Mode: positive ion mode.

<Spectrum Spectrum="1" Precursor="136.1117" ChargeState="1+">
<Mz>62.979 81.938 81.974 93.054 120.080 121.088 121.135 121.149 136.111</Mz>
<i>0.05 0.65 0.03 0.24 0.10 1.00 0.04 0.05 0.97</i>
<assignment>"" "" "" "" "" "C8H11N+•" "" "" "C9H14N+ precursor"</assignment>
</Spectrum>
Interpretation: The ion is C9H14N+. Observed at 11.3 min.

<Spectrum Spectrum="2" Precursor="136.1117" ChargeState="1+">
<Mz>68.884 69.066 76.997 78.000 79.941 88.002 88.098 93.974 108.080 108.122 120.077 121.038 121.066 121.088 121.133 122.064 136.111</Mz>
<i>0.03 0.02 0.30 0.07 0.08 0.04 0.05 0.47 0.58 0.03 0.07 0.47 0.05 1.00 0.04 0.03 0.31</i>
<assignment>"" "" "" "" "" "" "" "" "C7H10N+ loss of C2H4" "" "" "" "" "C8H11N+•" "" "" "C9H14N+ precursor"</assignment>
</Spectrum>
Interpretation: The ion is C9H14N+. Observed at 13.9 min.

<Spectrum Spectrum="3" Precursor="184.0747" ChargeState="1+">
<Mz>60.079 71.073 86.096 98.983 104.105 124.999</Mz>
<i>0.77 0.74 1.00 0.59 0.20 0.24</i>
<assignment>"" "" "C5H12N+ loss of H3PO4" "H4O4P+ loss of C5H11N" "" ""</assignment>
</Spectrum>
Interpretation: Best structure, with high confidence: Phosphocholine, C[N+](C)(C)CCOP(=O)([O-])O (C5H15NO4P, [M]+). Observed at 1.2 min.
Possible structures for C5H14NO4P [M]+ (probability): Phosphocholine, C[N+](C)(C)CCOP(=O)([O-])O (0.97); not listed (0.03)

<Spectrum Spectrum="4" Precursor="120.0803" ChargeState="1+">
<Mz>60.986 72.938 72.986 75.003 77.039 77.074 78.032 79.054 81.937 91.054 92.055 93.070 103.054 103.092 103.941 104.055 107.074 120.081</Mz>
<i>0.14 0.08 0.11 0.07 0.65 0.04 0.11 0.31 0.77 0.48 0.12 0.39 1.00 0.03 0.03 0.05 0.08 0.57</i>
<assignment>"" "" "" "" "C6H5+ loss of C2H5N" "" "" "C6H7+ loss of C2H3N" "" "C7H7+ loss of CH3N" "" "C7H9+ loss of HCN" "C8H7+ loss of NH3" "" "" "" "" "C8H10N+ precursor"</assignment>
</Spectrum>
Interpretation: The ion is C8H10N+. Observed at 3.5 min.

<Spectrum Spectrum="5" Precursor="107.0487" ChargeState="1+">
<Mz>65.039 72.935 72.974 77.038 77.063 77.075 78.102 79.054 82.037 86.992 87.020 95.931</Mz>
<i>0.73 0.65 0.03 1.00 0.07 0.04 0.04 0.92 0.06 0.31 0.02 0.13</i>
<assignment>"C5H5+ loss of C2H2O" "" "" "C6H5+ loss of CH2O" "" "" "" "C6H7+ loss of CO" "" "" "" ""</assignment>
</Spectrum>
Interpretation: The ion is C7H7O+. Observed at 3.7 min.

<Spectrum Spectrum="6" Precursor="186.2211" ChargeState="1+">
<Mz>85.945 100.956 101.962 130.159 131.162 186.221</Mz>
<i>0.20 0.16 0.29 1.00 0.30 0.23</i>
<assignment>"" "" "" "C8H20N+ loss of C4H8" "" "C12H28N+ precursor"</assignment>
</Spectrum>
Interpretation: The ion is C12H28N+. Observed at 13.5 min.

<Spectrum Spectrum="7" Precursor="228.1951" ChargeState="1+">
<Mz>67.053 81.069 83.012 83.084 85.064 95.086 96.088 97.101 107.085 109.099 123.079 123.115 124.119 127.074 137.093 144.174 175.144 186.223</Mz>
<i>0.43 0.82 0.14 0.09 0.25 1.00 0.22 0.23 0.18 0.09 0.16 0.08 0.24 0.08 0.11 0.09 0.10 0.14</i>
<assignment>"C5H7+" "C6H9+" "C4H3O2+" "" "C5H9O+" "C7H11+" "" "C7H13+" "C8H11+" "" "C8H11O+" "" "" "C7H11O2+" "" "C9H22N+ loss of C4H4O2" "" ""</assignment>
</Spectrum>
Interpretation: The ion is C13H26NO2+. Observed at 16.0 min.

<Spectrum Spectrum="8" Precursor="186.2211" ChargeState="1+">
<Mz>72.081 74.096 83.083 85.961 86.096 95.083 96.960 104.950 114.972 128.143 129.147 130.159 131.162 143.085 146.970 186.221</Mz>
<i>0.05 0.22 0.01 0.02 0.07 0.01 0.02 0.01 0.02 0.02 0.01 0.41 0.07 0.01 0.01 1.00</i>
<assignment>"C4H10N+" "C4H12N+" "" "" "C5H12N+" "" "" "" "" "C8H18N+ loss of C4H10" "" "C8H20N+ loss of C4H8" "" "" "" "C12H28N+ precursor"</assignment>
</Spectrum>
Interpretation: The ion is C12H28N+. Observed at 12.5 min.

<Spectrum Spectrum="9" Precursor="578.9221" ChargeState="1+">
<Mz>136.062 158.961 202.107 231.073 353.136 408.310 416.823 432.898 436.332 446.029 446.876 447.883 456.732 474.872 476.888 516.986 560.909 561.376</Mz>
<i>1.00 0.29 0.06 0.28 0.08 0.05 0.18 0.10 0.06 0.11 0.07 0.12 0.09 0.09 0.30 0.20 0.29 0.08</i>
<assignment>"" "" "" "C8H7N8O+" "" "" "" "" "" "" "" "" "" "" "" "" "" ""</assignment>
</Spectrum>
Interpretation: C16H7BrF2KN8O7+ fits the precursor and fragments; [M+K]+ of C16H7BrF2N8O7. Structure not assigned. Observed at 4.4 min.

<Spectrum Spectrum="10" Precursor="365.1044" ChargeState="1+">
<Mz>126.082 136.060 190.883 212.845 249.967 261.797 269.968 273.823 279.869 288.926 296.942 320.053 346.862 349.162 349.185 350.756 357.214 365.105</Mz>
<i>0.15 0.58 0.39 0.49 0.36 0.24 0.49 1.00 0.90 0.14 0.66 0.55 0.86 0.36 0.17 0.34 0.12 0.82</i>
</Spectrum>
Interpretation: Not annotated. Observed at 4.5 min.

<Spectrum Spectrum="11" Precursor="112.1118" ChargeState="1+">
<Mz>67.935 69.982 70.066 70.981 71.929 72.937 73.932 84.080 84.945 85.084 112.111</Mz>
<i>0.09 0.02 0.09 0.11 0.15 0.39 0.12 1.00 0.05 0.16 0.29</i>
<assignment>"" "" "C4H8N+ loss of C3H6" "" "" "" "" "C5H10N+ loss of C2H4" "" "" "C7H14N+ precursor"</assignment>
</Spectrum>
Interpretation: The ion is C7H14N+. May be an in-source fragment. Observed at 0.8 min.

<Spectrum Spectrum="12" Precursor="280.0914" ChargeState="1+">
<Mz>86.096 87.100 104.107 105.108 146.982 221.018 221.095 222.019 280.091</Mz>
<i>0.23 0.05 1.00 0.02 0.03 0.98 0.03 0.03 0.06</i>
<assignment>"C5H12N+" "" "C5H14NO+ choline" "" "C2H5NaO4P+" "C5H11NaO6P+ (piece *CCOP(=O)([O-])OCC(O)CO)" "" "" "C8H20NNaO6P+ precursor"</assignment>
</Spectrum>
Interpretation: Level 2: Glycero-3-phosphocholine | C8H20NO6P | [M+Na]+ | C[N+](C)(C)CCOP(=O)([O-])OCC(O)CO. Observed at 1.0 min.

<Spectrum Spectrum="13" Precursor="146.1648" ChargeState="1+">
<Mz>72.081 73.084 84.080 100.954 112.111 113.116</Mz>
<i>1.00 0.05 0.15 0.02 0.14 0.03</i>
<assignment>"C4H10N+ (piece *CCCCN)" "" "" "" "" ""</assignment>
</Spectrum>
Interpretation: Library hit: spermidine; C7H19N3; [M+H]+; C(CCN)CNCCCN. Observed at 0.8 min.

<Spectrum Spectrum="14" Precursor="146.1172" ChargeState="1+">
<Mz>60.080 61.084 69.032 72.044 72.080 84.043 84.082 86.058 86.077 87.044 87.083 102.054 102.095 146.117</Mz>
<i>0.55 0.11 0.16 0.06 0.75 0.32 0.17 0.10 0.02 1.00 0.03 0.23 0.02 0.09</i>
<assignment>"C3H10N+ loss of C4H6O2" "" "" "C3H6NO+ loss of C4H10O" "C4H10N+ loss of C3H6O2" "" "" "" "" "C4H7O2+ loss of C3H9N" "" "C4H8NO2+ loss of C3H8" "" "C7H16NO2+ precursor"</assignment>
</Spectrum>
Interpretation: The ion is C7H16NO2+. Observed at 1.3 min.

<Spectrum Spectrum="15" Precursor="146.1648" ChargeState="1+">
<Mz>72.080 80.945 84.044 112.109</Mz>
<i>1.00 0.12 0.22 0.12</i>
<assignment>"C4H10N+ loss of C3H10N2" "" "" ""</assignment>
</Spectrum>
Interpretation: C7H20N3+; most likely C7H19N3 as [M+H]+. No structure assigned. Observed at 1.8 min.
Possible structures for C7H19N3 [M+H]+ (probability): spermidine, NCCCCNCCCN (0.30); not listed (0.70)

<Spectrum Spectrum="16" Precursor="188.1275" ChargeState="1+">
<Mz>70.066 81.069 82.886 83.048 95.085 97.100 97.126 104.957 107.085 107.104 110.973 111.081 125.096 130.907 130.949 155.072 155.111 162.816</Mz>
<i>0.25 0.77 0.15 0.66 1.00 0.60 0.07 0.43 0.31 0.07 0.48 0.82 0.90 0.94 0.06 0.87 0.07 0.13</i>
<assignment>"C4H8N+" "C6H9+" "" "C5H7O+" "C7H11+ loss of C2H7NO3" "" "" "" "C8H11+ loss of CH7NO3" "" "" "C7H11O+ loss of C2H7NO2" "C8H13O+ loss of CH5NO2" "" "" "" "" ""</assignment>
</Spectrum>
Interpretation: The ion is C9H18NO3+. Observed at 10.9 min.

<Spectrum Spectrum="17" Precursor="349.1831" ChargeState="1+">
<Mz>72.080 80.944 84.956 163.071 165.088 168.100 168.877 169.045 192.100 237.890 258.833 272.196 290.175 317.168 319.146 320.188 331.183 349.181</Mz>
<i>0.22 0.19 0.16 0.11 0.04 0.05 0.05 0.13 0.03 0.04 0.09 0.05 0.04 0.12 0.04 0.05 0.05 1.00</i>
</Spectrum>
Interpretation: Not annotated. Observed at 14.9 min.

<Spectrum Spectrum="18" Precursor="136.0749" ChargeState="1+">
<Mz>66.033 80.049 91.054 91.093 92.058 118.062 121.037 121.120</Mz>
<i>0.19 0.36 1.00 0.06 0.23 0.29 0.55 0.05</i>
<assignment>"C4H4N+ loss of C4H6O" "C5H6N+ loss of C3H4O" "C7H7+ loss of CH3NO" "" "" "" "" ""</assignment>
</Spectrum>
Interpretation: The ion is C8H10NO+. Observed at 1.9 min.

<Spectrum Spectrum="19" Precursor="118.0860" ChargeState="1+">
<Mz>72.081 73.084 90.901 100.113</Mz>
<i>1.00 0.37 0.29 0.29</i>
<assignment>"C4H10N+ loss of CH2O2" "" "" ""</assignment>
</Spectrum>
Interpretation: The ion is C5H12NO2+. Observed at 1.4 min.

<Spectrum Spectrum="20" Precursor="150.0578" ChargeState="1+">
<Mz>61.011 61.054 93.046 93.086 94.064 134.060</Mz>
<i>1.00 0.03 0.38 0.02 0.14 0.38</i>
<assignment>"C2H5S+ loss of C3H7NO2" "" "" "" "" ""</assignment>
</Spectrum>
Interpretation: The ion is C5H12NO2S+. Observed at 1.5 min.

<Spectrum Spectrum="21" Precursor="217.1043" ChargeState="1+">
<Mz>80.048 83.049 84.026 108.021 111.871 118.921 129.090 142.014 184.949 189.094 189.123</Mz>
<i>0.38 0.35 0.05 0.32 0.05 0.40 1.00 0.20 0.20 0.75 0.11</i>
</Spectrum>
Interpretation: Not annotated. Observed at 10.7 min.

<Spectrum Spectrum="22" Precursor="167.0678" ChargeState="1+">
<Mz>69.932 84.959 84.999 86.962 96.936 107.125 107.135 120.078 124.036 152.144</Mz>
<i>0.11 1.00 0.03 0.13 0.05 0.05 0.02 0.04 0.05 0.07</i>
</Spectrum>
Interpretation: Not annotated. Observed at 6.3 min.

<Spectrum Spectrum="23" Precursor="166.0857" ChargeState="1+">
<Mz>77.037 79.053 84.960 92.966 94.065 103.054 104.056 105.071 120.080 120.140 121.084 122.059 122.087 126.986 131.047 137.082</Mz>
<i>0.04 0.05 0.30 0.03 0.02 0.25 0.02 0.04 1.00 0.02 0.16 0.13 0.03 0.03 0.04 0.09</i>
<assignment>"" "" "" "" "" "C8H7+ loss of CH5NO2" "" "" "C8H10N+ loss of CH2O2" "" "" "C7H8NO+ loss of C2H4O" "" "" "" ""</assignment>
</Spectrum>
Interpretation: C9H12NO2+; most likely C9H11NO2 as [M+H]+. No structure assigned. Observed at 3.5 min.
Possible structures for C9H11NO2 [M+H]+ (probability): Phenylalanine, NC(Cc1ccccc1)C(=O)O (0.40); not listed (0.60)

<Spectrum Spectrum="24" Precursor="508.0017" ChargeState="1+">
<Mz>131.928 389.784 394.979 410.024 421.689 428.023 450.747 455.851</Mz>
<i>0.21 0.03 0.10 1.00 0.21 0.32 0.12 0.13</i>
<assignment>"" "" "" "C10H14N5O9P2+ loss of H3PO4" "" "" "" ""</assignment>
</Spectrum>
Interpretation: The ion is C10H17N5O13P3+. Observed at 3.5 min.

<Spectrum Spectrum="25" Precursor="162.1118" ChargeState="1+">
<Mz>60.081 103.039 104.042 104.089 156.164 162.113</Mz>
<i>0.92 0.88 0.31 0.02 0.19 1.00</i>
<assignment>"C3H10N+" "C4H7O3+ loss of C3H9N" "" "" "" "C7H16NO3+ precursor"</assignment>
</Spectrum>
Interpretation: The ion is C7H16NO3+. Observed at 1.2 min.

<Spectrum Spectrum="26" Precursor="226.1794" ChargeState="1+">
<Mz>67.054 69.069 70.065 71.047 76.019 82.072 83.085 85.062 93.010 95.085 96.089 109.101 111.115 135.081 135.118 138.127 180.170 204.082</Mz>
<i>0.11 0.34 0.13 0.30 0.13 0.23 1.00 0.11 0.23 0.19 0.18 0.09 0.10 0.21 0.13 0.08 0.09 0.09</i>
<assignment>"C5H7+" "C5H9+" "C4H8N+" "" "" "" "C6H11+" "" "" "C7H11+" "" "C8H13+" "" "" "" "" "" ""</assignment>
</Spectrum>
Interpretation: The ion is C13H24NO2+. Observed at 15.6 min.

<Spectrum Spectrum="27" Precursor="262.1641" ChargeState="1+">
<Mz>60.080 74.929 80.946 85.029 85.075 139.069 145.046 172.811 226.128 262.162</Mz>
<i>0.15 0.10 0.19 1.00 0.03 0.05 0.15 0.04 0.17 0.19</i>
<assignment>"C3H10N+" "" "" "C4H5O2+" "" "" "" "" "" "C12H24NO5+ precursor"</assignment>
</Spectrum>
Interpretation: Lipid: CAR 5:0;O (C12H23NO5, [M+H]+). Observed at 2.5 min.

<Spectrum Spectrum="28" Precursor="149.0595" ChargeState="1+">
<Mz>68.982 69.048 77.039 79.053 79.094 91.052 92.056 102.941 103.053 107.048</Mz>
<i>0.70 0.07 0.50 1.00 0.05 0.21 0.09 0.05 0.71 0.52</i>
<assignment>"" "" "C6H5+ loss of C3H4O2" "C6H7+ loss of C3H2O2" "" "" "" "" "" "C7H7O+ loss of C2H2O"</assignment>
</Spectrum>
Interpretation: C9H9O2+; most likely C9H8O2 as [M+H]+. No structure assigned. Observed at 3.6 min.
Possible structures for C9H8O2 [M+H]+ (probability): Cinnamic acid, O=C(O)C=Cc1ccccc1 (0.18); 3-Isochromanone, O=C1Cc2ccccc2CO1 (0.04); not listed (0.78)

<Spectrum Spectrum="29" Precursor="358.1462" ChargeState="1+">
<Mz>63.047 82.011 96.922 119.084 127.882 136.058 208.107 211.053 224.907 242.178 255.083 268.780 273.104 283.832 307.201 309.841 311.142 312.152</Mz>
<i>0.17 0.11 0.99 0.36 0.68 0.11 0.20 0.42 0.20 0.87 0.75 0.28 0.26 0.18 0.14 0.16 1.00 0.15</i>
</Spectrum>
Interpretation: Not annotated. Observed at 13.7 min.

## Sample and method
Organism or sample type: Homo sapiens
MS platform: 6540 Q-TOF LC/MS
Preparation in this study: Intracellular metabolites extracted with cold acetonitrile/water and methanol:ACN:water; HSS T3 C18 reversed-phase UPLC, Agilent 6540 Q-TOF, positive mode, data-dependent MS/MS.
Treatment: IL-12/IL-18 plus anti-CD3/CD28
Material: MAIT cells (CD161+ TCR Va7.2+), intracellular extract
Time: 16 h
Title: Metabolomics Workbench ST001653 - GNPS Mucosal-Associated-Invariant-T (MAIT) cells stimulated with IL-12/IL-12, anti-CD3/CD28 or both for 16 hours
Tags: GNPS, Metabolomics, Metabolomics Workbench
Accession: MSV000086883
